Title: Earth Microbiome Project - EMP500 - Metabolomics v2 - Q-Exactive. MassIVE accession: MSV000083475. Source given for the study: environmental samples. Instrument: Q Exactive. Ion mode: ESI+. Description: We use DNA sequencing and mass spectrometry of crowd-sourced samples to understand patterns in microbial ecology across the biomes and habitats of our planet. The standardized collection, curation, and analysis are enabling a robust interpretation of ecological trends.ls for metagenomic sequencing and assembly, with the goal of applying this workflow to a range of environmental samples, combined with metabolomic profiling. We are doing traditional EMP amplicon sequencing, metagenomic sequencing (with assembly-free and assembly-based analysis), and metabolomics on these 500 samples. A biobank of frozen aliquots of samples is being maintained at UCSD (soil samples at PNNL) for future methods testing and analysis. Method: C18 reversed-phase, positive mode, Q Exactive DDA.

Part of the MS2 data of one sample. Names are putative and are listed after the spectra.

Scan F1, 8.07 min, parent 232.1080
major [over 50%]: 110.071 [C5H8N3+] / 232.107 [precursor]
moderate [15 to 50%]: 150.066 [C7H8N3O+]
minor [up to 15%]: 83.060 [C4H7N2+] / 135.044 [C8H7O2+]
Scan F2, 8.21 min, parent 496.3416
major [over 50%]: 166.086 [C9H12NO2+] / 436.321 [C29H42NO2+] / 496.342 [precursor]
moderate [15 to 50%]: 95.085 [C7H11+] / 152.071 [C8H10NO2+] / 178.086 [C10H12NO2+] / 180.102 [C10H14NO2+] / 192.101 / 216.102 [C13H14NO2+] / 218.117 [C13H16NO2+] / 284.165 [C18H22NO2+]
minor [up to 15%]: 109.101 [C8H13+] / 205.194 [C15H25+] / 298.180 [C19H24NO2+]
Scan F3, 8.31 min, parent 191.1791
major [over 50%]: 191.179 [precursor]
moderate [15 to 50%]: 95.085 [C7H11+] / 107.085 [C8H11+] / 109.101 [C8H13+] / 121.101 [C9H13+] / 135.117 [C10H15+] / 149.133 [C11H17+]
minor [up to 15%]: 57.070 [C4H9+] / 69.070 [C5H9+] / 81.070 [C6H9+] / 83.086 [C6H11+] / 93.070 [C7H9+] / 97.101 [C7H13+] / 106.035
Scan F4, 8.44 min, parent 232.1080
major [over 50%]: 110.071 [C5H8N3+] / 232.107 [precursor]
minor [up to 15%]: 83.060 [C4H7N2+] / 150.066 [C7H8N3O+]
Scan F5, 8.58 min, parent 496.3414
major [over 50%]: 166.086 [C9H12NO2+] / 436.320 [C29H42NO2+] / 496.342 [precursor]
moderate [15 to 50%]: 95.085 [C7H11+] / 152.071 [C8H10NO2+] / 178.086 [C10H12NO2+] / 180.102 [C10H14NO2+] / 192.102 [C11H14NO2+] / 216.102 [C13H14NO2+] / 284.164 [C18H22NO2+] / 298.180 [C19H24NO2+]
minor [up to 15%]: 109.101 [C8H13+] / 205.195 [C15H25+] / 218.118 [C13H16NO2+]
Scan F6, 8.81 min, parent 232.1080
major [over 50%]: 110.071 [C5H8N3+] / 232.108 [precursor]
minor [up to 15%]: 83.060 [C4H7N2+] / 135.044 [C8H7O2+] / 150.066 [C7H8N3O+]
Scan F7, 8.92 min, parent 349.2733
major [over 50%]: 165.127 [C11H17O+]
moderate [15 to 50%]: 71.086 [C5H11+] / 99.080 [C6H11O+] / 349.274 [precursor]
minor [up to 15%]: 67.055 [C5H7+] / 81.070 [C6H9+] / 93.070 [C7H9+] / 95.085 [C7H11+] / 105.070 [C8H9+] / 145.101 [C11H13+] / 179.142 [C12H19O+] / 234.239 / 317.247 [C21H33O2+] / 331.261 [C22H35O2+]
Scan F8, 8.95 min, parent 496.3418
major [over 50%]: 436.321 [C29H42NO2+] / 496.341 [precursor]
moderate [15 to 50%]: 152.071 [C8H10NO2+] / 166.087 [C9H12NO2+] / 180.102 [C10H14NO2+] / 284.165 [C18H22NO2+]
minor [up to 15%]: 95.085 [C7H11+] / 177.165 / 178.086 [C10H12NO2+] / 192.102 [C11H14NO2+] / 192.865 / 216.102 [C13H14NO2+] / 219.227 / 298.180 [C19H24NO2+]
Scan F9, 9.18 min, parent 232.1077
major [over 50%]: 110.071 [C5H8N3+] / 232.107 [precursor]
moderate [15 to 50%]: 83.060 [C4H7N2+] / 150.066 [C7H8N3O+]
minor [up to 15%]: 69.045 [C3H5N2+] / 135.043 [C8H7O2+] / 148.086 [C8H10N3+]
Scan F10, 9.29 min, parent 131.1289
major [over 50%]: 72.081 [C4H10N+ (*CCCCN)]
moderate [15 to 50%]: 60.056 / 114.103 [C5H12N3+]
minor [up to 15%]: 88.004 / 89.071 / 97.076 / 131.129 [precursor]
Scan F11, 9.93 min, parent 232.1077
major [over 50%]: 110.071 [C5H8N3+]
moderate [15 to 50%]: 83.060 [C4H7N2+] / 150.066 [C7H8N3O+] / 232.106 [precursor]
minor [up to 15%]: 107.060 [C6H7N2+] / 148.087 [C8H10N3+]
Scan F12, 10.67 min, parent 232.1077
major [over 50%]: 110.071 [C5H8N3+]
moderate [15 to 50%]: 83.060 [C4H7N2+] / 150.066 [C7H8N3O+] / 232.106 [precursor]
minor [up to 15%]: 107.060 [C6H7N2+] / 148.087 [C8H10N3+]

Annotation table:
F1 (232.1080): Composition C12H14N3O2+; not identified further. Confidence 0.99.
F2 (496.3416): Composition C31H46NO4+; not identified further.
F3 (191.1791): Composition C14H23+; not identified further.
F4 (232.1080): Composition C12H14N3O2+; not identified further.
F5 (496.3414): Composition C31H46NO4+; not identified further.
F6 (232.1080): Composition C12H14N3O2+; not identified further. Confidence 0.99.
F7 (349.2733): Best ion formula, uncertain: C22H37O3+. Confidence 0.59.
F8 (496.3418): Composition C31H46NO4+; not identified further. Confidence 0.99.
F9 (232.1077): Composition C12H14N3O2+; not identified further. Confidence 0.99.
F10 (131.1289): [M+H]+ of C5H14N4: Agmatine, N=C(N)NCCCCN.
Structure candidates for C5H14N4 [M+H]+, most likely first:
  0.94 Agmatine, N=C(N)NCCCCN
  0.06 not listed
F11 (232.1077): Composition C12H14N3O2+; not identified further.
F12 (232.1077): Composition C12H14N3O2+; not identified further. Confidence 0.99.
